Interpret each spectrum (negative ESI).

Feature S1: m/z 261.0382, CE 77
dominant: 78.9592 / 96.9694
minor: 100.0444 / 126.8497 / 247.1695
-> The ion is C6H14O9P-. Likely class: Organic phosphoric acids and derivatives. Retention time: 13.0 min.
Assigned peaks: 96.9694: H2O4P-; 78.9592: O3P-

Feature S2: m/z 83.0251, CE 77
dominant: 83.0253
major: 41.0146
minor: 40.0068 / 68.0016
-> C3H3N2O-; most likely C3H4N2O as [M-H]-. No structure assigned. Retention time: 13.0 min.
Chance of each structure for C3H4N2O [M-H]-: N-cyanoacetamide, CC(=O)NC#N 43%; none of these 57%
Assigned peaks: 83.0253: C3H3N2O- (precursor); 68.0016: C2N2O-•

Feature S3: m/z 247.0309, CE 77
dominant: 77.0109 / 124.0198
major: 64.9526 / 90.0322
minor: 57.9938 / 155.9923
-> Unassigned. Retention time: 13.0 min.

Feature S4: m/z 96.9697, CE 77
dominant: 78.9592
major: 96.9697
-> The ion is H2O4P-. Possibly formed in the source. Retention time: 13.0 min.
Assigned peaks: 96.9697: H2O4P- (precursor); 78.9592: O3P- (loss of H2O)

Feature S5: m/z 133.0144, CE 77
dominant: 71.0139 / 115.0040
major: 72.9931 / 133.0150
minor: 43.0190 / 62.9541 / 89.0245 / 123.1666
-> C4H6O5, seen as [M-H]-. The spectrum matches Malic acid, O=C(O)CC(O)C(=O)O (MSI level 2). Class: Hydroxy acids and derivatives. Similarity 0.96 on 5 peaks. Retention time: 13.0 min.
Assigned peaks: 133.0150: C4H5O5- (precursor); 115.0040: C4H3O4- (loss of H2O); 89.0245: C3H5O3- (loss of CO2); 72.9931: C2HO3- (loss of C2H4O2); 71.0139: C3H3O2- (loss of CH2O3); 43.0190: C2H3O- (loss of C2H2O4)

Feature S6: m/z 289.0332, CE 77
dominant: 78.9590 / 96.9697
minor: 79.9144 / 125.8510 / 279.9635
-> C7H14O10P-; most likely C7H15O10P as [M-H]-. No structure assigned. Retention time: 13.0 min.
Chance of each structure: glycero-manno-heptose 7-phosphate, O=P(O)(O)OCC(O)C1OC(O)C(O)C(O)C1O as [M-H]- 34%; Sedoheptulose 7-phosphate, O=C(CO)C(O)C(O)C(O)C(O)COP(=O)(O)O as [M-H]- 7%; glycero-manno-heptose 1-phosphate, O=P(O)(O)OC1OC(C(O)CO)C(O)C(O)C1O as [M-H]- 5%; Ribulose 5-phosphate, O=C(CO)C(O)C(O)COP(=O)(O)O as [M+CH3COO]- 4%; none of these 50%
Assigned peaks: 96.9697: H2O4P-; 78.9590: O3P-

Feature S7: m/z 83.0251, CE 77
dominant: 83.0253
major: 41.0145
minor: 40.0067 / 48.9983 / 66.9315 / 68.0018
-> C3H3N2O-; most likely C3H4N2O as [M-H]-. No structure assigned. Retention time: 13.1 min.
Chance of each structure for C3H4N2O [M-H]-: N-cyanoacetamide, CC(=O)NC#N 43%; none of these 57%
Assigned peaks: 83.0253: C3H3N2O- (precursor); 68.0018: C2N2O-•

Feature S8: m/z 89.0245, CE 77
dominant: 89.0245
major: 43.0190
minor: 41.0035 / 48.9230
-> The ion is C3H5O3-. Retention time: 13.1 min.
Assigned peaks: 89.0245: C3H5O3- (precursor); 43.0190: C2H3O- (loss of CH2O2); 41.0035: C2HO- (loss of CH4O2)

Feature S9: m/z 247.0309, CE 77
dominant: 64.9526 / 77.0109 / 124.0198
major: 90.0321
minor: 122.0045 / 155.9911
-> No annotation. Retention time: 13.1 min.

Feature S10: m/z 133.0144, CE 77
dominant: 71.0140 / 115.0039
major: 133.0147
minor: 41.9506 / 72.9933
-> The ion is C4H5O5-. Likely class: Hydroxy acids and derivatives. Retention time: 13.1 min.
Assigned peaks: 133.0147: C4H5O5- (precursor); 115.0039: C4H3O4- (loss of H2O); 72.9933: C2HO3- (loss of C2H4O2); 71.0140: C3H3O2- (loss of CH2O3)

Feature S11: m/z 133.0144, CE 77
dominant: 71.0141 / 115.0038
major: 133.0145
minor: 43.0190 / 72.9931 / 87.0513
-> The ion is C4H5O5-. Retention time: 13.2 min.
Assigned peaks: 133.0145: C4H5O5- (precursor); 115.0038: C4H3O4- (loss of H2O); 72.9931: C2HO3- (loss of C2H4O2); 71.0141: C3H3O2- (loss of CH2O3); 43.0190: C2H3O- (loss of C2H2O4)

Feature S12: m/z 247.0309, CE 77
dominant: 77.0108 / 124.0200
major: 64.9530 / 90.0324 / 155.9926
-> No confident match or formula. Retention time: 13.2 min.

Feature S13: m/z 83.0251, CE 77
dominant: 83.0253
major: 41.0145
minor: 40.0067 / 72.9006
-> The ion is C3H3N2O-. Retention time: 13.2 min.
Chance of each structure for C3H4N2O [M-H]-: 1,3-Dihydroimidazol-2-one, O=c1[nH]cc[nH]1 28%; Cyanoacetamide, N#CCC(N)=O 5%; 4H-1,3-oxazol-5-imine, N=C1CN=CO1 4%; none of these 63%

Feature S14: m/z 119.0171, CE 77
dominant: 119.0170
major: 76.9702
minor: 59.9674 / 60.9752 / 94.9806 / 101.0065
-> Ion formula probably C4H7O2S-. Likely class: Sulfonyls. Retention time: 13.2 min.
Assigned peaks: 119.0170: C4H7O2S- (precursor); 101.0065: C4H5OS- (loss of H2O); 76.9702: CHO2S- (loss of C3H6); 60.9752: CHOS- (loss of C3H6O)

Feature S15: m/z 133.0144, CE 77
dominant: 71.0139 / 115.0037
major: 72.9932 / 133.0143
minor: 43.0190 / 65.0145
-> The ion is C4H5O5-. Retention time: 13.2 min.
Assigned peaks: 133.0143: C4H5O5- (precursor); 115.0037: C4H3O4- (loss of H2O); 72.9932: C2HO3- (loss of C2H4O2); 71.0139: C3H3O2- (loss of CH2O3); 43.0190: C2H3O- (loss of C2H2O4)

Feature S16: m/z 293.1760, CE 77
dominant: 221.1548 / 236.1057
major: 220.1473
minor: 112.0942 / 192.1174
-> C17H25O4-; most likely C17H26O4 as [M-H]-. No structure assigned. Retention time: 13.2 min.
Chance of each structure for C17H26O4 [M-H]-: CC(C)(C)C1=CC(O)(CCC(=O)O)C=C(C(C)(C)C)C1=O 36%; CCOC(=O)C1=CC(O)(C(C)(C)C)C(=O)C(C(C)(C)C)=C1 4%; (3,5-ditert-butyl-4-hydroxyphenyl) 3-hydroxypropanoate, CC(C)(C)c1cc(OC(=O)CCO)cc(C(C)(C)C)c1O 4%; none of these 56%
Assigned peaks: 236.1057: C13H16O4-•; 221.1548: C14H21O2- (loss of C3H4O2); 220.1473: C14H20O2-•

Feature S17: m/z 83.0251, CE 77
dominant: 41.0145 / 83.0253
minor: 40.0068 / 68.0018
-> C3H3N2O-; most likely C3H4N2O as [M-H]-. No structure assigned. Retention time: 13.2 min.
Chance of each structure for C3H4N2O [M-H]-: N-cyanoacetamide, CC(=O)NC#N 43%; none of these 57%
Assigned peaks: 83.0253: C3H3N2O- (precursor); 68.0018: C2N2O-•

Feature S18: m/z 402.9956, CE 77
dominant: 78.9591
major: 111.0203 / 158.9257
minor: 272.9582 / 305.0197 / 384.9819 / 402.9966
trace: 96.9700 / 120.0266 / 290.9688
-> [M-H]- of Uridine 5'-diphosphate (C9H14N2O12P2); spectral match. O=c1ccn(C2OC(COP(=O)(O)OP(=O)(O)O)C(O)C2O)c(=O)[nH]1. Class: Nucleosides, nucleotides, and analogues > Pyrimidine nucleotides. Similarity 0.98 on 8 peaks. Retention time: 13.3 min.
Assigned peaks: 402.9966: C9H13N2O12P2- (precursor); 290.9688: C5H9O10P2- (*C1OC(COP(=O)(O)OP(=O)(O)O)C(O)C1O); 272.9582: C5H7O9P2-; 111.0203: C4H3N2O2- (*n1ccc(=O)[nH]c1=O); 96.9700: H2O4P- dihydrogen phosphate; 78.9591: O3P- metaphosphate

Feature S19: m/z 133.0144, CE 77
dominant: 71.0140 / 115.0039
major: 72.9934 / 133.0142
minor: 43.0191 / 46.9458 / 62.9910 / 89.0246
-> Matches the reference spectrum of Malic acid. Formula C4H6O5, ion [M-H]-, structure O=C(O)CC(O)C(=O)O. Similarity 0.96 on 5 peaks. Retention time: 13.3 min.
Assigned peaks: 133.0142: C4H5O5- (precursor); 115.0039: C4H3O4- (loss of H2O); 89.0246: C3H5O3- (loss of CO2); 72.9934: C2HO3- (loss of C2H4O2); 71.0140: C3H3O2- (loss of CH2O3); 43.0191: C2H3O- (loss of C2H2O4)

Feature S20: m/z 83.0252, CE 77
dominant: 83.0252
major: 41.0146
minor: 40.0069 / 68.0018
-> C3H3N2O-; most likely C3H4N2O as [M-H]-. No structure assigned. Retention time: 13.3 min.
Chance of each structure for C3H4N2O [M-H]-: N-cyanoacetamide, CC(=O)NC#N 43%; none of these 57%
Assigned peaks: 83.0252: C3H3N2O- (precursor); 68.0018: C2N2O-•

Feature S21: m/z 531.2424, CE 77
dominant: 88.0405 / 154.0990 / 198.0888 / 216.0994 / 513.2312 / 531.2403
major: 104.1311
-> C21H35N6O10-; most likely C21H36N6O10 as [M-H]-. No structure assigned. Likely class: Carboxylic acids and derivatives. Retention time: 13.3 min.
Chance of each structure for C21H36N6O10 [M-H]-: CC(N)C(=O)NC(CCC(=O)NC(CCCC(N)C(=O)O)C(=O)NC(C)C(=O)NC(C)C(=O)O)C(=O)O 18%; none of these 82%
Assigned peaks: 531.2403: C21H35N6O10- (precursor); 513.2312: C21H33N6O9- (loss of H2O); 216.0994: C8H14N3O4-; 198.0888: C8H12N3O3-; 154.0990: C7H12N3O-; 88.0405: C3H6NO2-

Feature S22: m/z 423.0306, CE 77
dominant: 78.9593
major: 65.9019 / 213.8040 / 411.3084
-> [M-H]- of C12H18N4O7P2S: Thiamine pyrophosphate, Cc1ncc(C[n+]2csc(CCOP(=O)([O-])OP(=O)(O)O)c2C)c(N)n1. Retention time: 13.3 min.
Chance of each structure for C12H18N4O7P2S [M-H]-: Thiamine pyrophosphate, Cc1ncc(C[n+]2csc(CCOP(=O)([O-])OP(=O)(O)O)c2C)c(N)n1 96%; none of these 4%
Assigned peaks: 78.9593: O3P- metaphosphate

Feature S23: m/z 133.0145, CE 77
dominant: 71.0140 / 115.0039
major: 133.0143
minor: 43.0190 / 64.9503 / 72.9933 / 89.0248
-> [M-H]- of Malic acid (C4H6O5); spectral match. O=C(O)CC(O)C(=O)O. Belongs to Organic acids and derivatives > Hydroxy acids and derivatives. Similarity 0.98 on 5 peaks. Retention time: 13.4 min.
Assigned peaks: 133.0143: C4H5O5- (precursor); 115.0039: C4H3O4- (loss of H2O); 89.0248: C3H5O3- (loss of CO2); 72.9933: C2HO3- (loss of C2H4O2); 71.0140: C3H3O2- (loss of CH2O3); 43.0190: C2H3O- (loss of C2H2O4)

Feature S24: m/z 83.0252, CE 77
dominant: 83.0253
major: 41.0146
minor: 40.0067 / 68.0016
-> C3H3N2O-; most likely C3H4N2O as [M-H]-. No structure assigned. Retention time: 13.4 min.
Chance of each structure for C3H4N2O [M-H]-: N-cyanoacetamide, CC(=O)NC#N 43%; none of these 57%
Assigned peaks: 83.0253: C3H3N2O- (precursor); 68.0016: C2N2O-•

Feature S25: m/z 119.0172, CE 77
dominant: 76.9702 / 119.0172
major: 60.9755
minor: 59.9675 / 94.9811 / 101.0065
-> Ion formula probably C4H7O2S-. Likely class: Sulfonyls. Retention time: 13.4 min.
Assigned peaks: 119.0172: C4H7O2S- (precursor); 101.0065: C4H5OS- (loss of H2O); 76.9702: CHO2S- (loss of C3H6); 60.9755: CHOS- (loss of C3H6O)

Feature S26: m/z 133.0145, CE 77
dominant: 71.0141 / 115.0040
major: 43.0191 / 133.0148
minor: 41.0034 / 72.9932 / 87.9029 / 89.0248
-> Malic acid, C4H6O5, [M-H]-, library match (level 2). SMILES O=C(O)CC(O)C(=O)O. Compound class: Hydroxy acids and derivatives. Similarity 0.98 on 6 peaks. Retention time: 13.4 min.
Assigned peaks: 133.0148: C4H5O5- (precursor); 115.0040: C4H3O4- (loss of H2O); 89.0248: C3H5O3- (loss of CO2); 72.9932: C2HO3- (loss of C2H4O2); 71.0141: C3H3O2- (loss of CH2O3); 43.0191: C2H3O- (loss of C2H2O4); 41.0034: C2HO- (loss of C2H4O4)

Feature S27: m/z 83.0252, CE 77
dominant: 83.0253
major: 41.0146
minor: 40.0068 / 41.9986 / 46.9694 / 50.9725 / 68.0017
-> C3H3N2O-; most likely C3H4N2O as [M-H]-. No structure assigned. Retention time: 13.4 min.
Chance of each structure for C3H4N2O [M-H]-: N-cyanoacetamide, CC(=O)NC#N 43%; none of these 57%
Assigned peaks: 83.0253: C3H3N2O- (precursor); 68.0017: C2N2O-•; 41.9986: CNO- (loss of C2H3N)

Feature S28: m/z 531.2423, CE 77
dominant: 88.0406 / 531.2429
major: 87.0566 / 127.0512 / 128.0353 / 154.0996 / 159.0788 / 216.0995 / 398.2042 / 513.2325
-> C21H35N6O10-; most likely C21H36N6O10 as [M-H]-. No structure assigned. Retention time: 13.5 min.
Chance of each structure for C21H36N6O10 [M-H]-: CC(N)C(=O)NC(CCC(=O)NC(CCCC(N)C(=O)O)C(=O)NC(C)C(=O)NC(C)C(=O)O)C(=O)O 18%; none of these 82%
Assigned peaks: 531.2429: C21H35N6O10- (precursor); 513.2325: C21H33N6O9- (loss of H2O); 216.0995: C8H14N3O4-; 154.0996: C7H12N3O-; 128.0353: C5H6NO3-; 127.0512: C5H7N2O2-; 88.0406: C3H6NO2-; 87.0566: C3H7N2O-

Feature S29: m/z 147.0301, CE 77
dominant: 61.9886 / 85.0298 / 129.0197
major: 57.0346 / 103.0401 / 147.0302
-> Level 2: 2-Hydroxyglutaric acid | C5H8O5 | [M-H]- | O=C(O)CCC(O)C(=O)O. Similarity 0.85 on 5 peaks. Retention time: 13.5 min.
Assigned peaks: 147.0302: C5H7O5- (precursor); 129.0197: C5H5O4- (loss of H2O); 103.0401: C4H7O3- (loss of CO2); 85.0298: C4H5O2- (loss of CH2O3); 57.0346: C3H5O- (loss of C2H2O4)

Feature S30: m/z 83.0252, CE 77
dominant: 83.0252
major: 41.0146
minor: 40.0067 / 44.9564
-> The ion is C3H3N2O-. Retention time: 13.5 min.
Chance of each structure for C3H4N2O [M-H]-: 1,3-Dihydroimidazol-2-one, O=c1[nH]cc[nH]1 28%; Cyanoacetamide, N#CCC(N)=O 5%; 4H-1,3-oxazol-5-imine, N=C1CN=CO1 4%; none of these 63%

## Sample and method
Organism: Escherichia coli
Acquired on: Thermo Orbitrap Exploris 240
Preparation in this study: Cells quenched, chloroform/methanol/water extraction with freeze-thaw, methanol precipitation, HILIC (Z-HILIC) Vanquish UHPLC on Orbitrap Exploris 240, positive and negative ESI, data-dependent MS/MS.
Time: 2 h
Strain: clinical isolate
Material: bacterial cell pellet
Dose: 4x MIC
Data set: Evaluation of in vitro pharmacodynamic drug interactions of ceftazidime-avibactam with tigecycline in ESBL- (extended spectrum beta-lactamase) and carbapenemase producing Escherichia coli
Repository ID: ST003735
